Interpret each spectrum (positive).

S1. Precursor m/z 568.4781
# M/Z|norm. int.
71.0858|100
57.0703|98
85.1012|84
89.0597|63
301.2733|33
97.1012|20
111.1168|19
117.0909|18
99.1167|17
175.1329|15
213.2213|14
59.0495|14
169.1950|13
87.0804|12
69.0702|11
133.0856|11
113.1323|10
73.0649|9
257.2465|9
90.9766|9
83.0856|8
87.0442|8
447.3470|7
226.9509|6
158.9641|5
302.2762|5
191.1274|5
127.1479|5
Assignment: Likely formula C30H62O8 ([M+NH4]+, ion C30H66NO8+). Class: Organooxygen compounds. Retention time: 482 s.
Peaks:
57.0703 = C4H9+
59.0495 = C3H7O+
69.0702 = C5H9+
71.0858 = C5H11+
73.0649 = C4H9O+
83.0856 = C6H11+
85.1012 = C6H13+
87.0442 = C4H7O2+
87.0804 = C5H11O+
97.1012 = C7H13+
99.1167 = C7H15+
111.1168 = C8H15+
113.1323 = C8H17+
117.0909 = C6H13O2+
127.1479 = C9H19+
169.1950 = C12H25+
175.1329 = C9H19O3+
191.1274 = C9H19O4+
213.2213 = C14H29O+
257.2465 = C16H33O2+
301.2733 = C18H37O3+

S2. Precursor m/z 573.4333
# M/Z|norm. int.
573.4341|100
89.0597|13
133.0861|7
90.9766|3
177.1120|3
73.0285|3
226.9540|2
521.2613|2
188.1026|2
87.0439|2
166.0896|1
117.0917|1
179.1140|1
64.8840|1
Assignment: Likely formula C30H62O8 ([M+Na]+, ion C30H62NaO8+). Class: Organooxygen compounds. Another ion of the same compound would help confirm this. Retention time: 482 s.
Peaks:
73.0285 = C3H5O2+
87.0439 = C4H7O2+
117.0917 = C6H13O2+
573.4341 = precursor

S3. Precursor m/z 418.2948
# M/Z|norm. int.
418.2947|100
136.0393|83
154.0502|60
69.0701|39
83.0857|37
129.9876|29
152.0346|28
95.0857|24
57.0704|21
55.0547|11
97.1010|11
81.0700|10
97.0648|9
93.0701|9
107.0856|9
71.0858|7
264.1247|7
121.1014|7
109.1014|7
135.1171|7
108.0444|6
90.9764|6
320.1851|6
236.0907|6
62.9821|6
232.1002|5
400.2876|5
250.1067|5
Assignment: Ion formula C25H40NO4+; adduct and structure open. Class: Benzene and substituted derivatives. Retention time: 483 s.
Peaks:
55.0547 = C4H7+
57.0704 = C4H9+
69.0701 = C5H9+
71.0858 = C5H11+
81.0700 = C6H9+
83.0857 = C6H11+
93.0701 = C7H9+
95.0857 = C7H11+
97.0648 = C6H9O+
97.1010 = C7H13+
107.0856 = C8H11+
108.0444 = C6H6NO+
109.1014 = C8H13+
121.1014 = C9H13+
135.1171 = C10H15+
136.0393 = C7H6NO2+
152.0346 = C7H6NO3+
154.0502 = C7H8NO3+
236.0907 = C12H14NO4+ loss of C13H26
250.1067 = C13H16NO4+ loss of C12H24
320.1851 = C18H26NO4+ loss of C7H14
418.2947 = precursor

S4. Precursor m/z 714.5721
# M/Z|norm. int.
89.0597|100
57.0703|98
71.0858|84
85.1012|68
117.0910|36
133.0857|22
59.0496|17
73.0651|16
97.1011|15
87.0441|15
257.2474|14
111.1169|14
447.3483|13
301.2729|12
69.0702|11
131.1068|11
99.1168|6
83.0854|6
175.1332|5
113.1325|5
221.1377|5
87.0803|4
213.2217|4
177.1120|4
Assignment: Likely formula C37H76O11 ([M+NH4]+, ion C37H80NO11+). Class: Organooxygen compounds. Retention time: 484 s.
Peaks:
57.0703 = C4H9+
59.0496 = C3H7O+
69.0702 = C5H9+
71.0858 = C5H11+
73.0651 = C4H9O+
83.0854 = C6H11+
85.1012 = C6H13+
87.0441 = C4H7O2+
87.0803 = C5H11O+
97.1011 = C7H13+
99.1168 = C7H15+
111.1169 = C8H15+
113.1325 = C8H17+
117.0910 = C6H13O2+
131.1068 = C7H15O2+
175.1332 = C9H19O3+
213.2217 = C14H29O+
257.2474 = C16H33O2+
301.2729 = C18H37O3+

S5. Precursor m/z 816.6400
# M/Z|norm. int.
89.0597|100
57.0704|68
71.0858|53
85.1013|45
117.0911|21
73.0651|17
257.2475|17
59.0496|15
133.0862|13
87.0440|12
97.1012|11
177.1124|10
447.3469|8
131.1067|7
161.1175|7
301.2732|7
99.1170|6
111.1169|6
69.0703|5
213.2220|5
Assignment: Likely formula C42H86O13 ([M+NH4]+, ion C42H90NO13+). Class: Organooxygen compounds. Retention time: 494 s.
Peaks:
57.0704 = C4H9+
59.0496 = C3H7O+
69.0703 = C5H9+
71.0858 = C5H11+
73.0651 = C4H9O+
85.1013 = C6H13+
87.0440 = C4H7O2+
89.0597 = C4H9O2+
97.1012 = C7H13+
99.1170 = C7H15+
111.1169 = C8H15+
117.0911 = C6H13O2+
131.1067 = C7H15O2+
133.0862 = C6H13O3+
161.1175 = C8H17O3+
177.1124 = C8H17O4+
213.2220 = C14H29O+
257.2475 = C16H33O2+
301.2732 = C18H37O3+
447.3469 = C28H47O4+
Candidates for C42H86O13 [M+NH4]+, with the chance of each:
49% CCCCCCCCCCCCCCCCCCOCCOCCOCCOCCOCCOCCOCCOCCOCCOCCOCCOCCO
51% none of these

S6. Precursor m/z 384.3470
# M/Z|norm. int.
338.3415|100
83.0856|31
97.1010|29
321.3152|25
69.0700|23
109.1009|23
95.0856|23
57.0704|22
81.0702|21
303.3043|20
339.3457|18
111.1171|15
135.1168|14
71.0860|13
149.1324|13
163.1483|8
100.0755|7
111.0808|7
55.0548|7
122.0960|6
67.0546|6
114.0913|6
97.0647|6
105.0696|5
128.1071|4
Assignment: Likely formula C23H45NO3 ([M+H]+, ion C23H46NO3+). Retention time: 494 s.
Peaks:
55.0548 = C4H7+
57.0704 = C4H9+
67.0546 = C5H7+
69.0700 = C5H9+
71.0860 = C5H11+
81.0702 = C6H9+
83.0856 = C6H11+
95.0856 = C7H11+
97.0647 = C6H9O+
97.1010 = C7H13+
100.0755 = C5H10NO+
105.0696 = C8H9+
109.1009 = C8H13+
111.0808 = C7H11O+
111.1171 = C8H15+
114.0913 = C6H12NO+
122.0960 = C8H12N+
128.1071 = C7H14NO+
135.1168 = C10H15+
149.1324 = C11H17+
163.1483 = C12H19+
303.3043 = C22H39+ loss of CH7NO3
321.3152 = C22H41O+ loss of CH5NO2
338.3415 = C22H44NO+ loss of CH2O2
Candidates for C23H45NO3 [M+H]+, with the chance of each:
14% 23-amino-23-oxotricosanoic acid, NC(=O)CCCCCCCCCCCCCCCCCCCCCC(=O)O
86% none of these

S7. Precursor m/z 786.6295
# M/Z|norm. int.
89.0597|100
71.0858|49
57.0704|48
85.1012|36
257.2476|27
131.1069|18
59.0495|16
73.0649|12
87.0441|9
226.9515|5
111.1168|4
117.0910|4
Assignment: Likely formula C41H84O12 ([M+NH4]+, ion C41H88NO12+). Class: Organooxygen compounds. Retention time: 512 s.
Peaks:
57.0704 = C4H9+
59.0495 = C3H7O+
71.0858 = C5H11+
73.0649 = C4H9O+
85.1012 = C6H13+
87.0441 = C4H7O2+
111.1168 = C8H15+
117.0910 = C6H13O2+
131.1069 = C7H15O2+
257.2476 = C16H33O2+
Candidates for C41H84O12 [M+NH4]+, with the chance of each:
9% CCCCCCCCCCCCOCC(C)OCC(C)OCC(C)OCC(C)OCC(C)OCC(C)OCC(C)OCCOCCOCCOCCO (in silico)
7% CCCCCCCCCCCCCCOCC(C)OCC(C)OCC(C)OCC(C)OCC(C)OCCOCCOCCOCCOCCOCCO
7% CCCCCCCCCCCCCOCC(C)OCC(C)OCC(C)OCC(C)OCC(C)OCC(C)OCCOCCOCCOCCOCCO
77% none of these

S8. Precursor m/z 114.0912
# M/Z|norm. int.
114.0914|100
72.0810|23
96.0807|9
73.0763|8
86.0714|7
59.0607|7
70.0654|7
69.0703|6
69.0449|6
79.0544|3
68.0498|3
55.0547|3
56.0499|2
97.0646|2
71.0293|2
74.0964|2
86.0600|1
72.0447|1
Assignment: Ion formula C6H12NO+; adduct and structure open. Retention time: 518 s.
Peaks:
55.0547 = C4H7+ loss of C2H5NO
56.0499 = C3H6N+ loss of C3H6O
68.0498 = C4H6N+ loss of C2H6O
69.0703 = C5H9+ loss of CH3NO
70.0654 = C4H8N+ loss of C2H4O
72.0447 = C3H6NO+ loss of C3H6
72.0810 = C4H10N+ loss of C2H2O
79.0544 = C6H7+ loss of H2O + NH3
86.0600 = C4H8NO+ loss of C2H4
96.0807 = C6H10N+ loss of H2O
97.0646 = C6H9O+ loss of NH3
114.0914 = precursor

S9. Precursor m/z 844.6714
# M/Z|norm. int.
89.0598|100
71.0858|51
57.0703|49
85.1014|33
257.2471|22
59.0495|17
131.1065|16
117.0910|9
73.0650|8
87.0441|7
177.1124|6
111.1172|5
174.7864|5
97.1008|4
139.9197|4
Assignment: Likely formula C44H90O13 ([M+NH4]+, ion C44H94NO13+). Class: Organooxygen compounds. Retention time: 522 s.
Peaks:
57.0703 = C4H9+
59.0495 = C3H7O+
71.0858 = C5H11+
73.0650 = C4H9O+
85.1014 = C6H13+
87.0441 = C4H7O2+
97.1008 = C7H13+
111.1172 = C8H15+
117.0910 = C6H13O2+
131.1065 = C7H15O2+
257.2471 = C16H33O2+
Candidates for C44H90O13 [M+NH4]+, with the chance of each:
5% CCCCCCCCCCCCOCCOCCOCCOCCOCCOCCOCCOCCOCCOCCOCCOCCOCCCCCCCC
5% CCCCCCCCCCCCCCOCC(C)OCC(C)OCC(C)OCC(C)OCC(C)OCC(C)OCCOCCOCCOCCOCCOCCO
90% none of these

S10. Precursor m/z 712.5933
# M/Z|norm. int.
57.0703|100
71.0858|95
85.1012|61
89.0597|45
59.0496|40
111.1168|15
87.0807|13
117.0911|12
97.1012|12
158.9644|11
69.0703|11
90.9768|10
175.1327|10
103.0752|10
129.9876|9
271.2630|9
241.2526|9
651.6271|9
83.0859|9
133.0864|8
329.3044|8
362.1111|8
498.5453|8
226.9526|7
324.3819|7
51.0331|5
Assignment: Likely formula C38H78O10 ([M+NH4]+, ion C38H82NO10+). Class: Organooxygen compounds. Retention time: 540 s.
Peaks:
57.0703 = C4H9+
59.0496 = C3H7O+
69.0703 = C5H9+
71.0858 = C5H11+
83.0859 = C6H11+
85.1012 = C6H13+
87.0807 = C5H11O+
97.1012 = C7H13+
103.0752 = C5H11O2+
111.1168 = C8H15+
117.0911 = C6H13O2+
175.1327 = C9H19O3+
241.2526 = C16H33O+
271.2630 = C17H35O2+
329.3044 = C20H41O3+
Candidates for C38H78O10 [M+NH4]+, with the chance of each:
15% CCCCCCCCCCCCCCOCC(C)OCC(C)OCC(C)OCC(C)OCC(C)OCC(C)OCCOCCOCCO
85% none of these

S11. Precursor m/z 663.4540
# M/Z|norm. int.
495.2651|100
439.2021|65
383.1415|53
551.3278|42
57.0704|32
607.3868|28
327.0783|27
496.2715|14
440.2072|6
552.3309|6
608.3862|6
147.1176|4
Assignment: C42H63O4P, [M+H]+: Tris(2,4-di-tert-butylphenyl)phosphate or an isomer (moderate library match). CC(C)(C)c1ccc(OP(=O)(Oc2ccc(C(C)(C)C)cc2C(C)(C)C)Oc2ccc(C(C)(C)C)cc2C(C)(C)C)c(C(C)(C)C)c1. Compound class: Organic acids and derivatives > Organic phosphoric acids and derivatives. Retention time: 607 s.
Peaks:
327.0783 = C18H16O4P+
383.1415 = C22H24O4P+
439.2021 = C26H32O4P+
495.2651 = C30H40O4P+ loss of C12H24
496.2715 = C30H41O4P+•
551.3278 = C34H48O4P+ loss of C8H16

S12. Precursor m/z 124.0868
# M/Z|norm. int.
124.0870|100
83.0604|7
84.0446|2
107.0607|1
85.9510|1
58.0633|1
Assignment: Ion formula C6H10N3+; adduct and structure open. Retention time: 641 s.
Peaks:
83.0604 = C4H7N2+ loss of C2H3N
107.0607 = C6H7N2+ loss of NH3
124.0870 = precursor

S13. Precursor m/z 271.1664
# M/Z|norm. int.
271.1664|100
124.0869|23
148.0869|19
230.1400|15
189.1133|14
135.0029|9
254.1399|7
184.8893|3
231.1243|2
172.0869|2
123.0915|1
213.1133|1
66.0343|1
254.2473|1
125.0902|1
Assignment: Best ion formula, uncertain: C14H19N6+. Retention time: 711 s.
Peaks:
66.0343 = C4H4N+
123.0915 = C7H11N2+ loss of C7H8N4
124.0869 = C6H10N3+ loss of C8H9N3
148.0869 = C8H10N3+ loss of C6H9N3
172.0869 = C10H10N3+ loss of C4H9N3
189.1133 = C10H13N4+ loss of C4H6N2
213.1133 = C12H13N4+ loss of C2H6N2
230.1400 = C12H16N5+ loss of C2H3N
254.1399 = C14H16N5+ loss of NH3
271.1664 = precursor

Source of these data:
Instrument: Q Exactive
Preparation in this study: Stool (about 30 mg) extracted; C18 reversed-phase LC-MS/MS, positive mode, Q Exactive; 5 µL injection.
Run type: pooled QC
Method: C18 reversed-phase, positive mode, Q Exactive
Dataset: SEED - Hyperbaric
Repository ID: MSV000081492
